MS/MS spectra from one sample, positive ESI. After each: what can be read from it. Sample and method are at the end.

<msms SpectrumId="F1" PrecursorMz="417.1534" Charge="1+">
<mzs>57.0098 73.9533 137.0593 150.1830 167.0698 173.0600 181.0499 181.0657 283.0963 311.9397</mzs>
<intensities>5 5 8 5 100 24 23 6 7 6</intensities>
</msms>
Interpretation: Ion formula C22H25O8+; adduct and structure open. (p = 0.99). RT = 555 s.
Peak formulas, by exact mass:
m/z 137.0593 C8H9O2+
m/z 167.0698 C9H11O3+
m/z 173.0600 C11H9O2+
m/z 181.0499 C9H9O4+
m/z 283.0963 C17H15O4+ loss of C5H10O4
Candidates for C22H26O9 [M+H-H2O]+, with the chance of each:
Ciwujiatone, COc1cc(C(=O)C2COC(c3cc(OC)c(O)c(OC)c3)C2CO)cc(OC)c1O, p=0.34
none of these, p=0.66

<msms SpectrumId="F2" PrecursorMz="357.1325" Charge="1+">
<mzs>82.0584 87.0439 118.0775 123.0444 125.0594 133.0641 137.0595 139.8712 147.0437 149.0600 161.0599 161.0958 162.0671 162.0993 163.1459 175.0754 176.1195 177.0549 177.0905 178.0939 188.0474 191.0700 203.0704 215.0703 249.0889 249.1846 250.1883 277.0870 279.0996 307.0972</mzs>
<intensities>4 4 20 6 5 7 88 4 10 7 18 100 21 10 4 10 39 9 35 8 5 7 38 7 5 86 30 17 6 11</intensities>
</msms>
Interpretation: Ion formula C20H21O6+; adduct and structure open. (p = 0.94). RT = 555 s.
Peak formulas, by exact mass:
m/z 87.0439 C4H7O2+
m/z 118.0775 C9H10+•
m/z 123.0444 C7H7O2+
m/z 125.0594 C7H9O2+
m/z 133.0641 C9H9O+
m/z 137.0595 C8H9O2+
m/z 147.0437 C9H7O2+
m/z 149.0600 C9H9O2+
m/z 161.0599 C10H9O2+ loss of C10H12O4
m/z 161.0958 C11H13O+ loss of C9H8O5
m/z 162.0671 C10H10O2+•
m/z 175.0754 C11H11O2+ loss of C9H10O4
m/z 176.1195 C12H16O+•
m/z 177.0549 C10H9O3+ loss of C10H12O3
m/z 177.0905 C11H13O2+ loss of C9H8O4
m/z 191.0700 C11H11O3+ loss of C9H10O3
m/z 203.0704 C12H11O3+ loss of C8H10O3
m/z 215.0703 C13H11O3+ loss of C7H10O3
m/z 307.0972 C19H15O4+ loss of CH6O2
Candidates, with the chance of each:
Pluviatilol, COc1cc(C2OCC3C(c4ccc5c(c4)OCO5)OCC23)ccc1O as [M+H]+, p=0.08
6-hydroxypinoresinol, COc1cc(C2OCC3C2COC3(O)c2ccc(O)c(OC)c2)ccc1O as [M+H-H2O]+, p=0.04
Balanophonin, COc1cc(C2Oc3c(OC)cc(C=CC=O)cc3C2CO)ccc1O as [M+H]+, p=0.04
none of these, p=0.84

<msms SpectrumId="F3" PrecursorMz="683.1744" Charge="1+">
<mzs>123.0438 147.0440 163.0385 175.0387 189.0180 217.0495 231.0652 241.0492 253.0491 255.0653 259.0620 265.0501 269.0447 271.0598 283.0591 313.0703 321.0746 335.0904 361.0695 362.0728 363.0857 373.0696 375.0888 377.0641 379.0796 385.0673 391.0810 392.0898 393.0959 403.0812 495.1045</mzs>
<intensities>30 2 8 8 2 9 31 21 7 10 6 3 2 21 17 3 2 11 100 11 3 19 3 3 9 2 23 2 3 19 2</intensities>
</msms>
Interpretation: C37H31O13+; most likely C37H30O13 as [M+H]+. No structure assigned. (p = 0.94). RT = 556 s.
Peak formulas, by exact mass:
m/z 123.0438 C7H7O2+
m/z 163.0385 C9H7O3+
m/z 175.0387 C10H7O3+
m/z 217.0495 C12H9O4+
m/z 231.0652 C13H11O4+
m/z 241.0492 C14H9O4+
m/z 253.0491 C15H9O4+
m/z 255.0653 C15H11O4+
m/z 271.0598 C15H11O5+
m/z 283.0591 C16H11O5+
m/z 335.0904 C20H15O5+
m/z 361.0695 C21H13O6+
m/z 373.0696 C22H13O6+
m/z 379.0796 C21H15O7+
m/z 391.0810 C22H15O7+
m/z 403.0812 C23H15O7+

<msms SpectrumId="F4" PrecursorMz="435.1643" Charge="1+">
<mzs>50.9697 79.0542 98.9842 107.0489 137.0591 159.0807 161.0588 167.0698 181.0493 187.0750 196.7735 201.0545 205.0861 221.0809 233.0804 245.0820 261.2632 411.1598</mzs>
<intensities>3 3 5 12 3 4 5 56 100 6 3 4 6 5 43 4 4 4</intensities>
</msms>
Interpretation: C22H27O9+; most likely C22H26O9 as [M+H]+. No structure assigned. (p = 0.93). RT = 557 s.
Peak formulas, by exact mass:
m/z 107.0489 C7H7O+
m/z 161.0588 C10H9O2+
m/z 167.0698 C9H11O3+
m/z 181.0493 C9H9O4+
m/z 187.0750 C12H11O2+
m/z 205.0861 C12H13O3+
m/z 221.0809 C12H13O4+
m/z 233.0804 C13H13O4+
Candidates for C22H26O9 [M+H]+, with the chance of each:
Ciwujiatone, COc1cc(C(=O)C2COC(c3cc(OC)c(O)c(OC)c3)C2CO)cc(OC)c1O, p=0.45
COc1cc(C2OCC3C2COC3(O)c2cc(OC)c(O)c(OC)c2)cc(OC)c1O (in silico), p=0.03
none of these, p=0.52

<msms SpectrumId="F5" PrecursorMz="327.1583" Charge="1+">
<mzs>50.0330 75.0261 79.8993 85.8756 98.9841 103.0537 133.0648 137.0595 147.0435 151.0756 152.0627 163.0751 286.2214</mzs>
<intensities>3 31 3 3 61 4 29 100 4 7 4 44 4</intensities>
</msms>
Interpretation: Ion formula C20H23O4+; adduct and structure open. (p = 1.00). RT = 560 s.
Peak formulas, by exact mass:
m/z 133.0648 C9H9O+ loss of C11H14O3
m/z 137.0595 C8H9O2+ loss of C12H14O2
m/z 147.0435 C9H7O2+ loss of C11H16O2
m/z 151.0756 C9H11O2+ loss of C11H12O2
m/z 163.0751 C10H11O2+ loss of C10H12O2
Candidates, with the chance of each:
Secoisolariciresinol, COc1cc(CC(CO)C(CO)Cc2ccc(O)c(OC)c2)ccc1O as [M+H-2H2O]+, p=0.30
CC=Cc1cc(OC)c2c(c1)C(C)C(c1ccc(O)c(OC)c1)O2 as [M+H]+, p=0.05
none of these, p=0.65

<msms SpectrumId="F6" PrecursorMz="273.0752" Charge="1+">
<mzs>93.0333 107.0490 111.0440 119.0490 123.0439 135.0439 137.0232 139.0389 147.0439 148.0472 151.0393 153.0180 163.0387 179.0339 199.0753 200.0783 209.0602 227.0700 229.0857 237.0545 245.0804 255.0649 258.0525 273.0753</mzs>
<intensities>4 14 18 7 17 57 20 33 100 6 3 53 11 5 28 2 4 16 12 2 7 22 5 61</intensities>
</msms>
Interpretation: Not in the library, but it fragments like 1-(2,5-dihydroxyphenyl)-3-(4-hydroxyphenyl)prop-2-en-1-one (O=C(C=Cc1ccc(O)cc1)c1cc(O)ccc1O) offset by +15.9949 = +O. Formula C15H12O5, [M+H]+. Treat the relationship as a lead only. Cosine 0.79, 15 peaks. RT = 565 s.
Peak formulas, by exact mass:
m/z 107.0490 C7H7O+ loss of C8H6O4
m/z 111.0440 C6H7O2+ loss of C9H6O3
m/z 119.0490 C8H7O+ loss of C7H6O4
m/z 123.0439 C7H7O2+ loss of C8H6O3
m/z 135.0439 C8H7O2+ loss of C7H6O3
m/z 137.0232 C7H5O3+ loss of C8H8O2
m/z 139.0389 C7H7O3+ loss of C8H6O2
m/z 147.0439 C9H7O2+ loss of C6H6O3
m/z 151.0393 C8H7O3+ loss of C7H6O2
m/z 153.0180 C7H5O4+ loss of C8H8O
m/z 163.0387 C9H7O3+ loss of C6H6O2
m/z 179.0339 C9H7O4+ loss of C6H6O
m/z 199.0753 C13H11O2+ loss of C2H2O3
m/z 227.0700 C14H11O3+ loss of CH2O2
m/z 229.0857 C14H13O3+ loss of CO2
m/z 245.0804 C14H13O4+ loss of CO
m/z 255.0649 C15H11O4+ loss of H2O
m/z 273.0753 C15H13O5+ precursor

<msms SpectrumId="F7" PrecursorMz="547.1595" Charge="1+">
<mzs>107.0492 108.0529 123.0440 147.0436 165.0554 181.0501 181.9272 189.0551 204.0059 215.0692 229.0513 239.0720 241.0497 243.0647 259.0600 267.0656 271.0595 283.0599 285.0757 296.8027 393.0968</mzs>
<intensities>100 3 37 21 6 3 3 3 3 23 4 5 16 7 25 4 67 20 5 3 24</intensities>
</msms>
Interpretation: C30H27O10+; most likely C30H26O10 as [M+H]+. No structure assigned. (p = 0.94). RT = 568 s.
Peak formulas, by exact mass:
m/z 107.0492 C7H7O+
m/z 123.0440 C7H7O2+
m/z 147.0436 C9H7O2+
m/z 215.0692 C13H11O3+
m/z 241.0497 C14H9O4+
m/z 243.0647 C14H11O4+
m/z 259.0600 C14H11O5+
m/z 271.0595 C15H11O5+
m/z 283.0599 C16H11O5+
m/z 285.0757 C16H13O5+
m/z 393.0968 C22H17O7+ loss of C8H10O3

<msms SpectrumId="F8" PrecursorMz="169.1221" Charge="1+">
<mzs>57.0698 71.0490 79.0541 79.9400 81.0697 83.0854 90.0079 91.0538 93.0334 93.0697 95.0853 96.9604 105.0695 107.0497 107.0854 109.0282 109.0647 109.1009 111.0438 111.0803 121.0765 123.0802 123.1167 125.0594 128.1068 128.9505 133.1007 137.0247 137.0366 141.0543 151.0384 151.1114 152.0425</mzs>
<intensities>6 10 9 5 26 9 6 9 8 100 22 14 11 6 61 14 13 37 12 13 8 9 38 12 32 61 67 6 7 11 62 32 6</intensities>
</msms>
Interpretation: C10H17O2+; most likely C10H16O2 as [M+H]+. No structure assigned. (p = 0.92). RT = 570 s.
Peak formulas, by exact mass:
m/z 57.0698 C4H9+ loss of C6H8O2
m/z 71.0490 C4H7O+ loss of C6H10O
m/z 79.0541 C6H7+ loss of C4H10O2
m/z 81.0697 C6H9+ loss of C4H8O2
m/z 83.0854 C6H11+ loss of C4H6O2
m/z 91.0538 C7H7+ loss of C3H10O2
m/z 93.0697 C7H9+ loss of C3H8O2
m/z 95.0853 C7H11+ loss of C3H6O2
m/z 105.0695 C8H9+ loss of C2H8O2
m/z 107.0497 C7H7O+ loss of C3H10O
m/z 107.0854 C8H11+ loss of C2H6O2
m/z 109.0647 C7H9O+ loss of C3H8O
m/z 109.1009 C8H13+ loss of C2H4O2
m/z 111.0438 C6H7O2+ loss of C4H10
m/z 111.0803 C7H11O+ loss of C3H6O
m/z 123.0802 C8H11O+ loss of C2H6O
m/z 123.1167 C9H15+ loss of CH2O2
m/z 125.0594 C7H9O2+ loss of C3H8
m/z 133.1007 C10H13+ loss of 2 H2O
m/z 151.1114 C10H15O+ loss of H2O

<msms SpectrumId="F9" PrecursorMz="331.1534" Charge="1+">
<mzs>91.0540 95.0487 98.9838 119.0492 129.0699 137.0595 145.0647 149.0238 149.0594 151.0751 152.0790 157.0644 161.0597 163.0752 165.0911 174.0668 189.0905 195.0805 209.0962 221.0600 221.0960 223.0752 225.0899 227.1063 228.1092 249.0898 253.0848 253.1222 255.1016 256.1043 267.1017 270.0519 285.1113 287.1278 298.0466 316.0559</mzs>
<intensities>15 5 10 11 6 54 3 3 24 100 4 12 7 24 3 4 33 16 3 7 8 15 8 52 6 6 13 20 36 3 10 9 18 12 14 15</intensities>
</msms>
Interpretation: C19H23O5+; most likely C19H22O5 as [M+H]+. No structure assigned. (p = 0.94). RT = 571 s.
Peak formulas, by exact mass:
m/z 91.0540 C7H7+
m/z 95.0487 C6H7O+
m/z 119.0492 C8H7O+
m/z 129.0699 C10H9+
m/z 137.0595 C8H9O2+ loss of C11H14O3
m/z 149.0594 C9H9O2+ loss of C10H14O3
m/z 151.0751 C9H11O2+ loss of C10H12O3
m/z 157.0644 C11H9O+ loss of C8H14O4
m/z 161.0597 C10H9O2+ loss of C9H14O3
m/z 163.0752 C10H11O2+ loss of C9H12O3
m/z 189.0905 C12H13O2+ loss of C7H10O3
m/z 195.0805 C14H11O+ loss of C5H12O4
m/z 221.0960 C16H13O+ loss of C3H10O4
m/z 225.0899 C15H13O2+ loss of C4H10O3
m/z 227.1063 C15H15O2+ loss of C4H8O3
m/z 249.0898 C17H13O2+ loss of C2H10O3
m/z 253.0848 C16H13O3+ loss of C3H10O2
m/z 253.1222 C17H17O2+ loss of C2H6O3
m/z 255.1016 C16H15O3+ loss of C3H8O2
m/z 267.1017 C17H15O3+ loss of C2H8O2
m/z 285.1113 C17H17O4+ loss of C2H6O
m/z 287.1278 C17H19O4+ loss of C2H4O

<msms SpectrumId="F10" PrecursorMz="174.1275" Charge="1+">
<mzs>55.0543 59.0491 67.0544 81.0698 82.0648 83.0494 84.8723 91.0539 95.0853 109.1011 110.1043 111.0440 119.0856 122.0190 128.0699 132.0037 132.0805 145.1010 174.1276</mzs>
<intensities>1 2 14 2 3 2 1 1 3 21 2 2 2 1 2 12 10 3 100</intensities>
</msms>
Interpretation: Ion formula C12H16N+; adduct and structure open. (p = 0.99). RT = 572 s.
Peak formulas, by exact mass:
m/z 55.0543 C4H7+ loss of C8H9N
m/z 67.0544 C5H7+ loss of C7H9N
m/z 81.0698 C6H9+ loss of C6H7N
m/z 82.0648 C5H8N+ loss of C7H8
m/z 91.0539 C7H7+ loss of C5H9N
m/z 95.0853 C7H11+ loss of C5H5N
m/z 109.1011 C8H13+ loss of C4H3N
m/z 119.0856 C9H11+ loss of C3H5N
m/z 132.0805 C9H10N+ loss of C3H6
m/z 145.1010 C11H13+ loss of CH3N
m/z 174.1276 C12H16N+ precursor

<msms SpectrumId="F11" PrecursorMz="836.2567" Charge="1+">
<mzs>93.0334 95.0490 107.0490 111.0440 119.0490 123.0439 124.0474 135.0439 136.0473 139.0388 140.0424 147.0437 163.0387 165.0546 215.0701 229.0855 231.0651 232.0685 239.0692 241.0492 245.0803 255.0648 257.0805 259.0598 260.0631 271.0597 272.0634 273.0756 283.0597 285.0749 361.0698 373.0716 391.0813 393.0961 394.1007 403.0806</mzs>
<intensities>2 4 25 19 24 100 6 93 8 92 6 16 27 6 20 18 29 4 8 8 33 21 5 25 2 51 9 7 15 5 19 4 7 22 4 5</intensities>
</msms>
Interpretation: C45H42NO15+; most likely C45H38O15 as [M+NH4]+. No structure assigned. (p = 0.93). RT = 573 s.
Peak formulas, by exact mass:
m/z 95.0490 C6H7O+
m/z 107.0490 C7H7O+
m/z 111.0440 C6H7O2+
m/z 119.0490 C8H7O+
m/z 123.0439 C7H7O2+
m/z 135.0439 C8H7O2+
m/z 139.0388 C7H7O3+
m/z 147.0437 C9H7O2+
m/z 163.0387 C9H7O3+
m/z 165.0546 C9H9O3+
m/z 215.0701 C13H11O3+
m/z 229.0855 C14H13O3+
m/z 231.0651 C13H11O4+
m/z 239.0692 C15H11O3+
m/z 241.0492 C14H9O4+
m/z 245.0803 C14H13O4+
m/z 255.0648 C15H11O4+
m/z 257.0805 C15H13O4+
m/z 259.0598 C14H11O5+
m/z 271.0597 C15H11O5+
m/z 273.0756 C15H13O5+
m/z 283.0597 C16H11O5+
m/z 285.0749 C16H13O5+
m/z 361.0698 C21H13O6+
m/z 391.0813 C22H15O7+
m/z 393.0961 C22H17O7+
m/z 403.0806 C23H15O7+

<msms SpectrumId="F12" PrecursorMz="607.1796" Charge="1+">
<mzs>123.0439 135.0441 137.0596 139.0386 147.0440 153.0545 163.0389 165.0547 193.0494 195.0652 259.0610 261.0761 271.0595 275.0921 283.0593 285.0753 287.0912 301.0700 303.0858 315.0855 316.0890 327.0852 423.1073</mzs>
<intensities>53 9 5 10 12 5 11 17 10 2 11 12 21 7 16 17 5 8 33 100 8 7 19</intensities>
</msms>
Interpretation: Ion formula C32H31O12+; adduct and structure open. (p = 0.99). RT = 575 s.
Peak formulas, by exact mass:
m/z 123.0439 C7H7O2+
m/z 135.0441 C8H7O2+
m/z 137.0596 C8H9O2+
m/z 139.0386 C7H7O3+
m/z 147.0440 C9H7O2+
m/z 153.0545 C8H9O3+
m/z 163.0389 C9H7O3+
m/z 165.0547 C9H9O3+
m/z 193.0494 C10H9O4+
m/z 259.0610 C14H11O5+
m/z 261.0761 C14H13O5+
m/z 271.0595 C15H11O5+
m/z 275.0921 C15H15O5+
m/z 283.0593 C16H11O5+
m/z 285.0753 C16H13O5+
m/z 287.0912 C16H15O5+
m/z 301.0700 C16H13O6+
m/z 303.0858 C16H15O6+
m/z 315.0855 C17H15O6+
m/z 327.0852 C18H15O6+
m/z 423.1073 C23H19O8+ loss of C9H12O4

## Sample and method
Organisms in the study include: Aspergillaceae sp., Meruliaceae sp.
MS platform: Q Exactive Plus
Study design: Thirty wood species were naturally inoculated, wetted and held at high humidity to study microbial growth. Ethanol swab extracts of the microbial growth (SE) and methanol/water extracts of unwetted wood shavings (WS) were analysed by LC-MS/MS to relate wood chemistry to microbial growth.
Preparation in this study: Swabs extracted in ethanol, dried and reconstituted in 5% acetonitrile/water with 0.1% formic acid; wood shavings (20 mg) extracted in 50/50 methanol/water overnight; reversed-phase LC-MS/MS on Q Exactive Plus.
Extract: 50/50 methanol/water
Material: unwetted wood shavings
Data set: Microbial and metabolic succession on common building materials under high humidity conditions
